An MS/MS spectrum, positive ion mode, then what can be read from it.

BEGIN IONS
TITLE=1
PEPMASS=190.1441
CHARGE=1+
67.0551 22 C5H7+ (loss of C4H13NO3)
69.0343 14 C4H5O+ (loss of C5H15NO2)
69.0707 40 C5H9+ (loss of C4H11NO3)
74.0609 53 C3H8NO+ (loss of C6H12O2)
81.0343 10 C5H5O+ (loss of C4H15NO2)
85.0292 10 C4H5O2+ (loss of C5H15NO)
88.0764 15 C4H10NO+ (loss of C5H10O2)
90.0557 18 C3H8NO2+ (loss of C6H12O)
93.0706 10 C7H9+ (loss of C2H11NO3)
95.0863 55 C7H11+ (loss of C2H9NO3)
100.0763 22 C5H10NO+ (loss of C4H10O2)
108.0450 10
109.1018 100 C8H13+ (loss of CH7NO3)
110.1051 12
111.1174 14 C8H15+ (loss of CH5NO3)
137.0965 42 C9H13O+ (loss of 2 H2O + NH3)
144.1389 29 C8H18NO+ (loss of CH2O2)
145.0763 16
149.0239 19
154.1231 46 C9H16NO+ (loss of 2 H2O)
155.1070 20 C9H15O2+ (loss of H2O + NH3)
162.0769 11
162.0919 34
172.0981 12
172.1337 64 C9H18NO2+ (loss of H2O)
173.0718 10
173.1367 13
190.1444 95 C9H20NO3+ precursor
END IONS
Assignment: Ion C9H20NO3+, likely [M+H]+ of C9H19NO3; structure open. Confidence 0.92. Retention time: 153 s.

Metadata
Species: Cyrtopodium glutiniferum
Mass spectrometer: Q Exactive Plus
Preparation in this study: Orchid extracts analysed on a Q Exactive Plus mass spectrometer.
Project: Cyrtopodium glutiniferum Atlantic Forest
